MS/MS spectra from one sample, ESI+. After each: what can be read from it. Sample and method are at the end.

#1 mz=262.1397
130.050 / 100% [C5H8NO3+ (C5H12N2O2 lost)], 84.081 / 90% [C5H10N+ (C5H10N2O5 lost)], 70.029 / 59% [C3H4NO+ (C7H16N2O4 lost)], 147.113 / 51% [C6H15N2O2+ (C4H5NO3 lost)], 148.061 / 51% [C5H10NO4+ (C5H10N2O lost)], 262.140 / 50% [C10H20N3O5+ (precursor)], 84.044 / 48% [C4H6NO+ (C6H14N2O4 lost)], 164.930 / 47%, 130.087 / 39% [C6H12NO2+ (C4H8N2O3 lost)], 102.055 / 37% [C4H8NO2+ (C6H12N2O3 lost)], 129.102 / 26% [C6H13N2O+ (C4H7NO4 lost)], 217.082 / 25% [C8H13N2O5+ (C2H7N lost)], 199.108 / 25% [C9H15N2O3+ (CH5NO2 lost)], 82.945 / 20%, 245.113 / 19% [C10H17N2O5+ (NH3 lost)], 88.039 / 18% [C3H6NO2+ (C7H14N2O3 lost)], 74.024 / 18% [C2H4NO2+ (C8H16N2O3 lost)], 147.077 / 15% [C5H11N2O3+ (C5H9NO2 lost)], 182.082 / 14% [C9H12NO3+ (CH8N2O2 lost)], 133.061 / 13% [C4H9N2O3+ (C6H11NO2 lost)], 159.076 / 12% [C6H11N2O3+ (C4H9NO2 lost)], 182.045 / 11%
Result: Likely formula C10H19N3O5 ([M+H]+, ion C10H20N3O5+). Confidence 0.99. RT 15 s.

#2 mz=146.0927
146.093 / 100% [C5H12N3O2+ (precursor)], 84.044 / 94% [C4H6NO+ (CH6N2O lost)], 87.044 / 61% [C4H7O2+ (CH5N3 lost)], 130.050 / 41%, 86.060 / 38% [C4H8NO+ (CH4N2O lost)], 102.055 / 26% [C4H8NO2+ (CH4N2 lost)], 104.071 / 23% [C4H10NO2+ (CH2N2 lost)], 72.081 / 18% [C4H10N+ (CH2N2O2 lost)], 60.056 / 15%, 84.081 / 14%, 128.082 / 12% [C5H10N3O+ (H2O lost)], 86.096 / 7%, 130.087 / 6%, 111.055 / 6% [C5H7N2O+ (H2O + NH3 lost)], 128.107 / 6%, 100.112 / 6%, 112.112 / 5%, 129.066 / 3%, 120.011 / 3%
Result: Likely formula C5H11N3O2 ([M+H]+, ion C5H12N3O2+). Confidence 0.96. RT 17 s.
Ranked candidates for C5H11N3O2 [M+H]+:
  4-guanidinobutanoic acid, NC(N)=NCCCC(=O)O: 28%
  something else: 72%

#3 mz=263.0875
84.081 / 100% [C5H10N+ (C4H5NO7 lost)], 130.050 / 95% [C5H8NO3+ (C4H7NO4 lost)], 84.044 / 63% [C4H6NO+ (C5H9NO6 lost)], 70.029 / 59% [C3H4NO+ (C6H11NO6 lost)], 127.087 / 58% [C6H11N2O+ (C3H4O6 lost)], 148.061 / 56% [C5H10NO4+ (C4H5NO3 lost)], 164.930 / 56%, 204.087 / 56% [C8H14NO5+ (CHNO2 lost)], 102.055 / 42% [C4H8NO2+ (C5H7NO5 lost)], 130.087 / 39% [C6H12NO2+ (C3H3NO5 lost)], 217.082 / 32% [C8H13N2O5+ (CH2O2 lost)], 88.039 / 28% [C3H6NO2+ (C6H9NO5 lost)], 263.087 / 25% [C9H15N2O7+ (precursor)], 147.113 / 23% [C6H15N2O2+ (C3O5 lost)], 70.065 / 19% [C4H8N+ (C5H7NO7 lost)], 150.055 / 18% [C8H8NO2+ (CH7NO5 lost)], 74.024 / 18% [C2H4NO2+ (C7H11NO5 lost)], 219.076 / 17%, 246.098 / 17%, 85.028 / 16% [C4H5O2+ (C5H10N2O5 lost)], 182.045 / 16% [C8H8NO4+ (CH7NO3 lost)], 186.076 / 15% [C8H12NO4+ (CH3NO3 lost)]
Result: Likely formula C9H14N2O7 ([M+H]+, ion C9H15N2O7+). Confidence 0.95. RT 18 s.
Ranked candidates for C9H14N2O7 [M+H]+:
  beta-Asp-Glu, NC(CC(=O)NC(CCC(=O)O)C(=O)O)C(=O)O: 19%
  Asp-Glu, NC(CC(=O)O)C(=O)NC(CCC(=O)O)C(=O)O: 11%
  Glutamylaspartate, NC(CCC(=O)NC(CC(=O)O)C(=O)O)C(=O)O: 4%
  something else: 66%

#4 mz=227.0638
142.086 / 100%, 70.065 / 90% [C4H8N+ (C3H4NNaO5 lost)], 169.097 / 33%, 84.081 / 23% [C5H10N+ (C2H2NNaO5 lost)], 60.081 / 21% [C3H10N+ (C4H2NNaO5 lost)], 105.037 / 18%, 90.977 / 18%, 114.066 / 16%, 163.123 / 14%, 209.129 / 13%, 166.098 / 11%, 141.103 / 10%, 124.076 / 10% [C7H10NO+ (H2NNaO4 lost)], 110.071 / 10%, 227.064 / 10% [C7H12N2NaO5+ (precursor)], 116.071 / 10% [C5H10NO2+ (C2H2NNaO3 lost)], 182.093 / 9%, 58.066 / 9% [C3H8N+ (C4H4NNaO5 lost)], 114.055 / 9% [C5H8NO2+ (C2H4NNaO3 lost)], 100.112 / 8%, 170.081 / 8%, 211.119 / 8%
Result: Ion formula C7H12N2NaO5+; adduct and structure open. Another ion of the same compound would help confirm this. Confidence 0.97. RT 19 s.

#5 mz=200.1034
200.103 / 100% [C8H14N3O3+ (precursor)], 84.045 / 99% [C4H6NO+ (C4H8N2O2 lost)], 90.055 / 82% [C3H8NO2+ (C5H6N2O lost)], 114.066 / 72% [C4H8N3O+ (C4H6O2 lost)], 182.093 / 54% [C8H12N3O2+ (H2O lost)], 155.082 / 37% [C7H11N2O2+ (CH3NO lost)], 84.081 / 28% [C5H10N+ (C3H4N2O3 lost)], 86.097 / 27% [C5H12N+ (C3H2N2O3 lost)], 70.065 / 24% [C4H8N+ (C4H6N2O3 lost)], 154.098 / 20% [C7H12N3O+ (CH2O2 lost)], 128.071 / 19% [C6H10NO2+ (C2H4N2O lost)], 58.066 / 16% [C3H8N+ (C5H6N2O3 lost)], 72.081 / 15% [C4H10N+ (C4H4N2O3 lost)], 183.077 / 12% [C8H11N2O3+ (NH3 lost)], 112.076 / 12% [C6H10NO+ (C2H4N2O2 lost)], 110.060 / 11% [C6H8NO+ (C2H6N2O2 lost)], 173.092 / 11% [C7H13N2O3+ (HCN lost)], 130.050 / 9% [C5H8NO3+ (C3H6N2 lost)], 142.086 / 9% [C7H12NO2+ (CH2N2O lost)], 87.044 / 9% [C4H7O2+ (C4H7N3O lost)], 98.060 / 9% [C5H8NO+ (C3H6N2O2 lost)], 131.975 / 8%
Result: Tentative composition C8H14N3O3+. Likely class: Carboxylic acids and derivatives. Confidence 0.82. RT 20 s.

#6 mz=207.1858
86.096 / 100% [C5H12N+ (C8H11N lost)], 190.061 / 52%, 122.097 / 37% [C8H12N+ (C5H11N lost)], 146.071 / 26%, 162.066 / 25%, 207.186 / 21% [C13H23N2+ (precursor)], 144.066 / 17%, 164.045 / 7%, 87.100 / 6%, 180.040 / 6%, 69.070 / 6% [C5H9+ (C8H14N2 lost)], 98.060 / 6%, 84.081 / 5% [C5H10N+ (C8H13N lost)], 133.032 / 4%, 111.044 / 4%, 80.948 / 4%, 127.039 / 4%, 123.100 / 4%, 162.095 / 4%, 191.065 / 3%, 70.065 / 3%, 184.970 / 3%
Result: Ion formula C13H23N2+; adduct and structure open. Confidence 0.99. RT 21 s.

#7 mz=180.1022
180.102 / 100% [C10H14NO2+ (precursor)], 136.076 / 32% [C8H10NO+ (C2H4O lost)], 111.968 / 14%, 165.055 / 12%, 154.098 / 12%, 162.091 / 9% [C10H12NO+ (H2O lost)], 123.044 / 7% [C7H7O2+ (C3H7N lost)], 119.049 / 7% [C8H7O+ (C2H7NO lost)], 136.087 / 6%, 147.044 / 6%, 94.065 / 6% [C6H8N+ (C4H6O2 lost)], 129.979 / 5%, 139.964 / 3%, 134.097 / 3% [C9H12N+ (CH2O2 lost)], 157.974 / 3%, 84.081 / 3% [C5H10N+ (C5H4O2 lost)], 70.065 / 2% [C4H8N+ (C6H6O2 lost)], 164.107 / 2%, 121.065 / 2% [C8H9O+ (C2H5NO lost)], 86.097 / 2%, 174.985 / 2%, 176.974 / 1%
Result: Ion formula C10H14NO2+; adduct and structure open. Confidence 0.98. RT 26 s.

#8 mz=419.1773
102.055 / 100% [C4H8NO2+], 72.081 / 88% [C4H10N+], 145.061 / 76% [C5H9N2O3+], 86.097 / 69% [C5H12N+], 173.056 / 58% [C6H9N2O4+], 201.124 / 50% [C9H17N2O3+], 229.118 / 46% [C10H17N2O4+ (C6H10N2O5 lost)], 302.098 / 42% [C11H16N3O7+ (C5H11NO2 lost)], 84.081 / 39% [C5H10N+], 191.066 / 34% [C6H11N2O5+], 84.044 / 34% [C4H6NO+], 183.113 / 34% [C9H15N2O2+], 118.086 / 33% [C5H12NO2+], 120.081 / 29% [C8H10N+], 127.050 / 29% [C5H7N2O2+], 70.029 / 29% [C3H4NO+], 110.071 / 28% [C5H8N3+], 70.065 / 28% [C4H8N+], 185.056 / 24% [C7H9N2O4+], 156.077 / 23% [C6H10N3O2+], 130.087 / 22% [C6H12NO2+], 166.086 / 21% [C9H12NO2+]
Result: Likely formula C16H26N4O9 ([M+H]+, ion C16H27N4O9+). Confidence 0.97. RT 30 s.

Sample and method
Organism: Mus musculus
Mass spectrometer: Q Exactive
Material: feces
Treatment: mono-colonized with Klebsiella sp
Study: Mono-Colonized GF Reporter Mice
Repository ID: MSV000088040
